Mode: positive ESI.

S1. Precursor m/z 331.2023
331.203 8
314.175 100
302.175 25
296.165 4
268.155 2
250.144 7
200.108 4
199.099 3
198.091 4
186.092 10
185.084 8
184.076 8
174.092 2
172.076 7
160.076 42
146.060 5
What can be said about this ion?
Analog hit: Piperine | O=C(C=CC=Cc1ccc2c(c1)OCO2)N1CCCCC1 | [M+NH4]+ | delta +28.0313 | +C2H4. 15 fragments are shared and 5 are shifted. Likely C19H23NO3, observed as [M+NH4]+. Retention time: 8.1 min.
Annotated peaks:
- 331.203 C19H27N2O3+ precursor
- 314.175 C19H24NO3+
- 302.175 C18H24NO3+
- 296.165 C19H22NO2+
- 200.108 C13H14NO+
- 198.091 C13H12NO+
- 186.092 C12H12NO+
- 184.076 C12H10NO+
- 174.092 C11H12NO+
- 172.076 C11H10NO+
- 160.076 C10H10NO+
- 146.060 C9H8NO+

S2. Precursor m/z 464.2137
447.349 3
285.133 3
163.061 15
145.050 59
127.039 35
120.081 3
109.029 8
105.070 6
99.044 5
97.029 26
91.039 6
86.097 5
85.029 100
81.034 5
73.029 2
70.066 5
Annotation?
Likely formula C20H30O11 ([M+NH4]+, ion C20H34NO11+). Class: Organooxygen compounds. Retention time: 8.2 min.
Annotated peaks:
- 163.061 C6H11O5+
- 145.050 C6H9O4+
- 127.039 C6H7O3+
- 109.029 C6H5O2+
- 105.070 C8H9+
- 99.044 C5H7O2+
- 97.029 C5H5O2+
- 91.039 C3H7O3+
- 85.029 C4H5O2+
- 81.034 C5H5O+
Possible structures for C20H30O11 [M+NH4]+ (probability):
- 0.13 OCC1OC(OCC2OC(OCCc3ccccc3)C(O)C(O)C2O)C(O)C(O)C1O
- 0.07 Phenethyl sophoroside, OCC1OC(OC2C(OCCc3ccccc3)OC(CO)C(O)C2O)C(O)C(O)C1O
- 0.80 not listed

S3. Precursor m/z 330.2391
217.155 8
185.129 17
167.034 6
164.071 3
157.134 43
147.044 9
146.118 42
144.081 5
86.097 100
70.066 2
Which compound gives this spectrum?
Likely formula C16H31N3O4 ([M+H]+, ion C16H32N3O4+). Class: Polypeptides. Retention time: 8.4 min.
Annotated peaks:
- 217.155 C10H21N2O3+
- 185.129 C9H17N2O2+
- 167.034 C8H7O4+
- 157.134 C8H17N2O+
- 147.044 C9H7O2+
- 146.118 C7H16NO2+
- 144.081 C10H10N+
- 86.097 C5H12N+

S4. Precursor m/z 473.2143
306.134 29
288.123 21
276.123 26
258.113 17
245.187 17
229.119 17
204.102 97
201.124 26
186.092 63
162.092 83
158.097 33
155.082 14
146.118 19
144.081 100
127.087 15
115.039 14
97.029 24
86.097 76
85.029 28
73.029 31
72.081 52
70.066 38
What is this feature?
Likely formula C21H29NO10 ([M+NH4]+, ion C21H33N2O10+). Retention time: 8.4 min.
Annotated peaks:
- 306.134 C16H20NO5+
- 276.123 C15H18NO4+
- 258.113 C15H16NO3+
- 245.187 C12H25N2O3+
- 229.119 C10H17N2O4+
- 204.102 C12H14NO2+
- 201.124 C9H17N2O3+
- 186.092 C12H12NO+
- 162.092 C10H12NO+
- 158.097 C11H12N+
- 155.082 C7H11N2O2+
- 146.118 C7H16NO2+
- 144.081 C10H10N+
- 127.087 C6H11N2O+
- 115.039 C5H7O3+
- 97.029 C5H5O2+
- 86.097 C5H12N+
- 85.029 C4H5O2+
- 73.029 C3H5O2+
- 72.081 C4H10N+
- 70.066 C4H8N+

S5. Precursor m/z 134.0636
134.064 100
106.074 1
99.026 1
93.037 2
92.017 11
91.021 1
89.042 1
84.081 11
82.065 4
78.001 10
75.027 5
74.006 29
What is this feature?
Composition C5H12NOS+; not identified further. Retention time: 8.4 min.
Annotated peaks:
- 134.064 C5H12NOS+ precursor
- 93.037 C3H9OS+
- 92.017 C2H6NOS+
- 84.081 C5H10N+
- 82.065 C5H8N+
- 78.001 CH4NOS+
- 75.027 C3H7S+
- 74.006 C2H4NS+

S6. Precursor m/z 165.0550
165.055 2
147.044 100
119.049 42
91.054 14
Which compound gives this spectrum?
Neutral formula C9H8O3 ([M+H]+); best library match p-coumaric acid, SMILES O=C(O)C=Cc1ccc(O)cc1. The spectrum does not separate it from 3-hydroxycinnamic acid (O=C(O)C=Cc1cccc(O)c1). Class: Cinnamic acids and derivatives. Retention time: 8.1 min.
Annotated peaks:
- 165.055 C9H9O3+ precursor
- 147.044 C9H7O2+
- 119.049 C8H7O+
- 91.054 C7H7+

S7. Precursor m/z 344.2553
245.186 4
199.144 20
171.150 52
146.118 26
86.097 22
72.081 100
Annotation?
Likely formula C17H33N3O4 ([M+H]+, ion C17H34N3O4+). Class: Polypeptides. Retention time: 8.3 min.
Annotated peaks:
- 199.144 C10H19N2O2+
- 171.150 C9H19N2O+
- 146.118 C7H16NO2+
- 86.097 C5H12N+
- 72.081 C4H10N+
Possible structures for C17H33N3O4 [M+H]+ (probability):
- 0.10 CCC(C)C(NC(=O)C(NC(=O)C(N)C(C)C)C(C)C)C(=O)OC (in silico)
- 0.90 not listed

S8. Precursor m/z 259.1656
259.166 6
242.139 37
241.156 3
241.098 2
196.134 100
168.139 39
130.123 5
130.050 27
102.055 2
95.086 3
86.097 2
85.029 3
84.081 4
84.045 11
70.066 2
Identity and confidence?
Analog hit: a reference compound | CCCCCCNC(CCC(N)=O)C(=O)O | [M+H]+ | delta +27.9949 | +CO. 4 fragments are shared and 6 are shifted. So [M+H]+ of C12H22N2O4. The formula is firmer than the structure. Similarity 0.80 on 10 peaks. Retention time: 8.1 min.
Annotated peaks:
- 259.166 C12H23N2O4+ precursor
- 242.139 C12H20NO4+
- 196.134 C11H18NO2+
- 168.139 C10H18NO+
- 130.123 C7H16NO+
- 130.050 C5H8NO3+
- 102.055 C4H8NO2+
- 85.029 C4H5O2+
- 84.045 C4H6NO+

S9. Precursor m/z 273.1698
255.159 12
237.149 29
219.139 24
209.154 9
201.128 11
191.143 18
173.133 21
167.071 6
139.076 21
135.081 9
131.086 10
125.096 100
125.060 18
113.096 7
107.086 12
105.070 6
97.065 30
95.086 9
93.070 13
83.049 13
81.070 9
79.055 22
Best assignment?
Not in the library, but it fragments like Brassylic acid (O=C(O)CCCCCCCCCCCC(=O)O) offset by +27.9949 = +CO. (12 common, 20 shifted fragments) Ion C14H25O5+, neutral C14H24O5. Treat the relationship as a lead only. Retention time: 8.2 min.
Annotated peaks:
- 255.159 C14H23O4+
- 237.149 C14H21O3+
- 219.139 C14H19O2+
- 209.154 C13H21O2+
- 201.128 C14H17O+
- 191.143 C13H19O+
- 173.133 C13H17+
- 139.076 C8H11O2+
- 135.081 C9H11O+
- 131.086 C10H11+
- 125.096 C8H13O+
- 125.060 C7H9O2+
- 113.096 C7H13O+
- 107.086 C8H11+
- 105.070 C8H9+
- 97.065 C6H9O+
- 95.086 C7H11+
- 93.070 C7H9+
- 83.049 C5H7O+
- 81.070 C6H9+
- 79.055 C6H7+

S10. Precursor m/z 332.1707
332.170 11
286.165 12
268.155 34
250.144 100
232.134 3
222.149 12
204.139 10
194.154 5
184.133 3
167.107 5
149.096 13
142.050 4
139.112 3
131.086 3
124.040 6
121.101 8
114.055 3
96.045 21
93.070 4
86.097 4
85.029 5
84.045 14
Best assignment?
Composition C15H26NO7+; not identified further. Class: Carboxylic acids and derivatives. Retention time: 8.3 min.
Annotated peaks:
- 332.170 C15H26NO7+ precursor
- 286.165 C14H24NO5+
- 268.155 C14H22NO4+
- 250.144 C14H20NO3+
- 222.149 C13H20NO2+
- 204.139 C13H18NO+
- 194.154 C12H20NO+
- 167.107 C10H15O2+
- 149.096 C10H13O+
- 124.040 C6H6NO2+
- 121.101 C9H13+
- 96.045 C5H6NO+
- 85.029 C4H5O2+
- 84.045 C4H6NO+

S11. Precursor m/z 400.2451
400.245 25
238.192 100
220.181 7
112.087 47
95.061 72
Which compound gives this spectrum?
Likely formula C19H33N3O6 ([M+H]+, ion C19H34N3O6+). Retention time: 8.3 min.
Annotated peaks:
- 400.245 C19H34N3O6+ precursor
- 238.192 C13H24N3O+
- 220.181 C13H22N3+
- 112.087 C5H10N3+
- 95.061 C5H7N2+
Possible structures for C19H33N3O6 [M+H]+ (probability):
- 0.18 CCCCCCCC(=O)NCCc1cncn1C1OC(CO)C(O)C(O)C1O (in silico)
- 0.82 not listed

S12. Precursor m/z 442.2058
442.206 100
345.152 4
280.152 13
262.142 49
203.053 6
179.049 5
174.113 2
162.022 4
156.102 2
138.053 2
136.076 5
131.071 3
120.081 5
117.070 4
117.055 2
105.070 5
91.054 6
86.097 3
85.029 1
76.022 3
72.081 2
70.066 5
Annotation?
Likely formula C19H33NO9 ([M+Na]+, ion C19H33NNaO9+). Retention time: 8.4 min.
Annotated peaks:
- 442.206 C19H33NNaO9+ precursor
- 345.152 C14H26NaO8+
- 280.152 C13H23NNaO4+
- 262.142 C13H21NNaO3+
- 203.053 C6H12NaO6+
- 179.049 C13H7O+
- 174.113 C8H16NO3+
- 136.076 C8H10NO+
- 131.071 C6H11O3+
- 120.081 C8H10N+
- 117.070 C9H9+
- 105.070 C8H9+
- 91.054 C7H7+
- 86.097 C5H12N+
- 70.066 C4H8N+

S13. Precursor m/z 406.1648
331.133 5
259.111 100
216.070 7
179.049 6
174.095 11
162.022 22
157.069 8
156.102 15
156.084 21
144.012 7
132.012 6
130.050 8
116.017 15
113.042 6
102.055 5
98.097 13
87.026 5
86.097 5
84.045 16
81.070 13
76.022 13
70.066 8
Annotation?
Likely formula C16H27N3O7S ([M+H]+, ion C16H28N3O7S+). Class: Carboxylic acids and derivatives. Retention time: 8.3 min.
Annotated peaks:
- 331.133 C14H23N2O5S+
- 259.111 C11H19N2O3S+
- 216.070 C9H14NO3S+
- 174.095 C8H16NOS+
- 162.022 C5H8NO3S+
- 157.069 C8H13OS+
- 156.102 C8H14NO2+
- 156.084 C8H14NS+
- 144.012 C5H6NO2S+
- 132.012 C4H6NO2S+
- 130.050 C5H8NO3+
- 116.017 C4H6NOS+
- 113.042 C6H9S+
- 102.055 C4H8NO2+
- 98.097 C6H12N+
- 87.026 C4H7S+
- 86.097 C5H12N+
- 84.045 C4H6NO+
- 81.070 C6H9+
- 76.022 C2H6NS+
- 70.066 C4H8N+
Possible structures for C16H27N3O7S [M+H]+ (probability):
- 0.30 CCCC(CC=O)SCC(NC(=O)CCC(N)C(=O)O)C(=O)NCC(=O)O
- 0.70 not listed

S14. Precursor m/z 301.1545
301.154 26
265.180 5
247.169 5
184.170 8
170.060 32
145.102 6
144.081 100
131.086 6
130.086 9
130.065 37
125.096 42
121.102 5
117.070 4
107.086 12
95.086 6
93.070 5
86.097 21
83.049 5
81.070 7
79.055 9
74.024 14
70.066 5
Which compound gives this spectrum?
Composition C17H21N2O3+; not identified further. Retention time: 8.2 min.
Annotated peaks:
- 301.154 C17H21N2O3+ precursor
- 170.060 C11H8NO+
- 145.102 C11H13+
- 144.081 C10H10N+
- 131.086 C10H11+
- 130.086 C6H12NO2+
- 130.065 C9H8N+
- 125.096 C8H13O+
- 121.102 C9H13+
- 117.070 C9H9+
- 107.086 C8H11+
- 95.086 C7H11+
- 93.070 C7H9+
- 86.097 C5H12N+
- 83.049 C5H7O+
- 81.070 C6H9+
- 79.055 C6H7+
- 74.024 C2H4NO2+
- 70.066 C4H8N+

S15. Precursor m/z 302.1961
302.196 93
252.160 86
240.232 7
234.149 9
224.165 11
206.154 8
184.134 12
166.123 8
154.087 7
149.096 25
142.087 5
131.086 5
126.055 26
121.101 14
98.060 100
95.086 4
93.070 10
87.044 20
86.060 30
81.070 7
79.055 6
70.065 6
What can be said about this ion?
Likely formula C15H27NO5 ([M+H]+, ion C15H28NO5+). Class: Carboxylic acids and derivatives. Retention time: 8.3 min.
Annotated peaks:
- 302.196 C15H28NO5+ precursor
- 252.160 C14H22NO3+
- 234.149 C14H20NO2+
- 224.165 C13H22NO2+
- 206.154 C13H20NO+
- 184.134 C10H18NO2+
- 166.123 C10H16NO+
- 154.087 C8H12NO2+
- 149.096 C10H13O+
- 142.087 C7H12NO2+
- 131.086 C10H11+
- 126.055 C6H8NO2+
- 121.101 C9H13+
- 98.060 C5H8NO+
- 95.086 C7H11+
- 93.070 C7H9+
- 87.044 C4H7O2+
- 86.060 C4H8NO+
- 81.070 C6H9+
- 79.055 C6H7+
- 70.065 C4H8N+

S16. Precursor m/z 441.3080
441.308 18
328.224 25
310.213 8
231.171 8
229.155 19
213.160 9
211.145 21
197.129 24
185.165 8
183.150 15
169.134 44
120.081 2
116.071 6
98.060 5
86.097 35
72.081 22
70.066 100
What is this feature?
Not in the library, but it fragments like diprotin A (CCC(C)C(N)C(=O)N1CCCC1C(=O)NC(C(=O)O)C(C)CC) offset by +99.0684 = +C5H9NO. (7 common, 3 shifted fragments) So [M+H]+ of C22H40N4O5. The scaffold is a hypothesis. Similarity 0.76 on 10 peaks. Retention time: 8.3 min.
Annotated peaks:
- 441.308 C22H41N4O5+ precursor
- 328.224 C16H30N3O4+
- 310.213 C16H28N3O3+
- 231.171 C11H23N2O3+
- 229.155 C11H21N2O3+
- 211.145 C11H19N2O2+
- 197.129 C10H17N2O2+
- 185.165 C10H21N2O+
- 183.150 C10H19N2O+
- 169.134 C9H17N2O+
- 116.071 C5H10NO2+
- 98.060 C5H8NO+
- 86.097 C5H12N+
- 72.081 C4H10N+
- 70.066 C4H8N+

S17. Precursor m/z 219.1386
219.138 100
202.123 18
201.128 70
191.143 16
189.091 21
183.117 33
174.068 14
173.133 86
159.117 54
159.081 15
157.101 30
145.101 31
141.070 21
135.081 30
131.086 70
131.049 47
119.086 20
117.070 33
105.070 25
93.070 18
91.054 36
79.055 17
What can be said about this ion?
Composition C14H19O2+; not identified further. Retention time: 8.4 min.
Annotated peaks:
- 219.138 C14H19O2+ precursor
- 201.128 C14H17O+
- 191.143 C13H19O+
- 189.091 C12H13O2+
- 183.117 C14H15+
- 173.133 C13H17+
- 159.117 C12H15+
- 159.081 C11H11O+
- 157.101 C12H13+
- 145.101 C11H13+
- 141.070 C11H9+
- 135.081 C9H11O+
- 131.086 C10H11+
- 131.049 C9H7O+
- 119.086 C9H11+
- 117.070 C9H9+
- 105.070 C8H9+
- 93.070 C7H9+
- 91.054 C7H7+
- 79.055 C6H7+

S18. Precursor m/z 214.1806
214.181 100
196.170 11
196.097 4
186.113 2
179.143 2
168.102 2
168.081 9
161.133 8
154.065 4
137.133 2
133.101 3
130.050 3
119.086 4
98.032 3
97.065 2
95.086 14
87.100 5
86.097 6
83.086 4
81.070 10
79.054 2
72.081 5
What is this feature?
Composition C12H24NO2+; not identified further. Retention time: 8.1 min.
Annotated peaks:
- 214.181 C12H24NO2+ precursor
- 196.170 C12H22NO+
- 179.143 C12H19O+
- 161.133 C12H17+
- 137.133 C10H17+
- 133.101 C10H13+
- 119.086 C9H11+
- 97.065 C6H9O+
- 95.086 C7H11+
- 86.097 C5H12N+
- 83.086 C6H11+
- 81.070 C6H9+
- 79.054 C6H7+
- 72.081 C4H10N+

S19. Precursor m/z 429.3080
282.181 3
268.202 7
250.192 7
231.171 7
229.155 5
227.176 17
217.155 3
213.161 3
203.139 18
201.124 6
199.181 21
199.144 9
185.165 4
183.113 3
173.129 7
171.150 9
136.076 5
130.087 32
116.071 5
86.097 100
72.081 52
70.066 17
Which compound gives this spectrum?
Likely formula C21H40N4O5 ([M+H]+, ion C21H41N4O5+). Retention time: 8.2 min.
Annotated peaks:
- 268.202 C14H26N3O2+
- 250.192 C14H24N3O+
- 231.171 C11H23N2O3+
- 229.155 C11H21N2O3+
- 227.176 C12H23N2O2+
- 203.139 C9H19N2O3+
- 201.124 C9H17N2O3+
- 199.181 C11H23N2O+
- 199.144 C10H19N2O2+
- 173.129 C8H17N2O2+
- 171.150 C9H19N2O+
- 136.076 C8H10NO+
- 130.087 C6H12NO2+
- 116.071 C5H10NO2+
- 86.097 C5H12N+
- 72.081 C4H10N+
- 70.066 C4H8N+

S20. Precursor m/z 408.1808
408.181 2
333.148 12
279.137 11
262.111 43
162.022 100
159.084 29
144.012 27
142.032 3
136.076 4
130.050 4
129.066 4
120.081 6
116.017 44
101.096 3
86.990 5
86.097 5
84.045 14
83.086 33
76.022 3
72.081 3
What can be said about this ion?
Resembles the [M+H]+ spectrum of S-hexyl-glutathione (CCCCCCSCC(NC(=O)CCC(N)C(=O)O)C(=O)NCC(=O)O, m/z 392.1850); the precursor differs by +O. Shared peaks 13, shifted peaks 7. Formula C16H29N3O7S, [M+H]+. The link is tentative. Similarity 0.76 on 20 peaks. Retention time: 8.3 min.
Annotated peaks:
- 408.181 C16H30N3O7S+ precursor
- 333.148 C14H25N2O5S+
- 279.137 C11H23N2O4S+
- 262.111 C11H20NO4S+
- 162.022 C5H8NO3S+
- 159.084 C8H15OS+
- 144.012 C5H6NO2S+
- 130.050 C5H8NO3+
- 129.066 C5H9N2O2+
- 116.017 C4H6NOS+
- 101.096 C6H13O+
- 86.990 C3H3OS+
- 84.045 C4H6NO+
- 83.086 C6H11+
- 76.022 C2H6NS+

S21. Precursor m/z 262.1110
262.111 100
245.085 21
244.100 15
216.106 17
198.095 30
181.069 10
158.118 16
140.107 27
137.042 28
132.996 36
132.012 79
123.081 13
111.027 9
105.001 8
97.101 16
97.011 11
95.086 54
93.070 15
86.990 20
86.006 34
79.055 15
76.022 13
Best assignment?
Likely formula C11H19NO4S ([M+H]+, ion C11H20NO4S+). Class: Carboxylic acids and derivatives. Retention time: 8.2 min.
Annotated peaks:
- 262.111 C11H20NO4S+ precursor
- 245.085 C11H17O4S+
- 244.100 C11H18NO3S+
- 216.106 C10H18NO2S+
- 198.095 C10H16NOS+
- 181.069 C10H13OS+
- 158.118 C8H16NO2+
- 140.107 C8H14NO+
- 137.042 C8H9S+
- 132.996 C4H5O3S+
- 132.012 C4H6NO2S+
- 123.081 C8H11O+
- 111.027 C6H7S+
- 105.001 C3H5O2S+
- 97.101 C7H13+
- 97.011 C5H5S+
- 95.086 C7H11+
- 93.070 C7H9+
- 86.990 C3H3OS+
- 86.006 C3H4NS+
- 79.055 C6H7+
- 76.022 C2H6NS+
Possible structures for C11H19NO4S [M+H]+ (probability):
- 0.18 O=C(O)CCCCCCC1NC(C(=O)O)CS1 (in silico)
- 0.82 not listed

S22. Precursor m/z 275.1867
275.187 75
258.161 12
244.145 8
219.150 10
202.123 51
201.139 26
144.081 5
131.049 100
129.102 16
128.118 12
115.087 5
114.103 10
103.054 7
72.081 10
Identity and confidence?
Likely formula C15H22N4O ([M+H]+, ion C15H23N4O+). Class: Cinnamic acids and derivatives. Retention time: 8.3 min.
Annotated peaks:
- 275.187 C15H23N4O+ precursor
- 258.161 C15H20N3O+
- 244.145 C14H18N3O+
- 219.150 C13H19N2O+
- 202.123 C13H16NO+
- 201.139 C13H17N2+
- 144.081 C10H10N+
- 131.049 C9H7O+
- 129.102 C6H13N2O+
- 128.118 C6H14N3+
- 115.087 C5H11N2O+
- 114.103 C5H12N3+
- 103.054 C8H7+
- 72.081 C4H10N+
Possible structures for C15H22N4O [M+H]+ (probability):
- 0.19 CNC(=N)NCCCCNC(=O)C=Cc1ccccc1 (in silico)
- 0.81 not listed

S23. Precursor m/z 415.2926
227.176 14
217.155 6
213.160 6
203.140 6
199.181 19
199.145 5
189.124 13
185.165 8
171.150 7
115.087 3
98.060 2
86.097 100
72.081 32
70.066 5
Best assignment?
Likely formula C20H38N4O5 ([M+H]+, ion C20H39N4O5+). Retention time: 8.1 min.
Annotated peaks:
- 227.176 C12H23N2O2+
- 217.155 C10H21N2O3+
- 213.160 C11H21N2O2+
- 203.140 C9H19N2O3+
- 199.181 C11H23N2O+
- 199.145 C10H19N2O2+
- 189.124 C8H17N2O3+
- 185.165 C10H21N2O+
- 171.150 C9H19N2O+
- 86.097 C5H12N+
- 72.081 C4H10N+
- 70.066 C4H8N+

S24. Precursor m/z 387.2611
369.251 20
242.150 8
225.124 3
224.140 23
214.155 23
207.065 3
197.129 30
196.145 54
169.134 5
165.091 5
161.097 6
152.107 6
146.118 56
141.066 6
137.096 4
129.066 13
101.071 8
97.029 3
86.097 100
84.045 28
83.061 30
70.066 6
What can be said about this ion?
Likely formula C18H34N4O5 ([M+H]+, ion C18H35N4O5+). Retention time: 8.3 min.
Annotated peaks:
- 369.251 C18H33N4O4+
- 242.150 C11H20N3O3+
- 224.140 C11H18N3O2+
- 214.155 C10H20N3O2+
- 197.129 C10H17N2O2+
- 196.145 C10H18N3O+
- 169.134 C9H17N2O+
- 165.091 C10H13O2+
- 161.097 C11H13O+
- 152.107 C9H14NO+
- 146.118 C7H16NO2+
- 141.066 C6H9N2O2+
- 137.096 C9H13O+
- 129.066 C5H9N2O2+
- 101.071 C4H9N2O+
- 86.097 C5H12N+
- 84.045 C4H6NO+
- 83.061 C4H7N2+
- 70.066 C4H8N+

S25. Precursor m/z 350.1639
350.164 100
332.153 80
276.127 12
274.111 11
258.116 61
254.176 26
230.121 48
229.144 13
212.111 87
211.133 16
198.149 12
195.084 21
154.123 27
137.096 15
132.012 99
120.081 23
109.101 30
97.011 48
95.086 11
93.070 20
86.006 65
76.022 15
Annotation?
Likely formula C15H27NO6S ([M+H]+, ion C15H28NO6S+). Retention time: 8.3 min.
Annotated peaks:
- 350.164 C15H28NO6S+ precursor
- 332.153 C15H26NO5S+
- 276.127 C12H22NO4S+
- 274.111 C12H20NO4S+
- 258.116 C12H20NO3S+
- 254.176 C14H24NO3+
- 230.121 C11H20NO2S+
- 229.144 C12H21O4+
- 212.111 C11H18NOS+
- 211.133 C12H19O3+
- 198.149 C11H20NO2+
- 154.123 C9H16NO+
- 137.096 C9H13O+
- 132.012 C4H6NO2S+
- 120.081 C8H10N+
- 109.101 C8H13+
- 97.011 C5H5S+
- 95.086 C7H11+
- 93.070 C7H9+
- 86.006 C3H4NS+
- 76.022 C2H6NS+
Possible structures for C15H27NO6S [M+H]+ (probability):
- 0.21 O=C(CCCCCCCC1NC(C(=O)O)CS1)OCC(O)CO (in silico)
- 0.79 not listed

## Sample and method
Organism: Solanum lycopersicum
Mass spectrometer: Q Exactive
Extract: methanol-water (1:1)
Material: Seed
Method: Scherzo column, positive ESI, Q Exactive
Study: Tomato Endophyte Positive Mode
Accession: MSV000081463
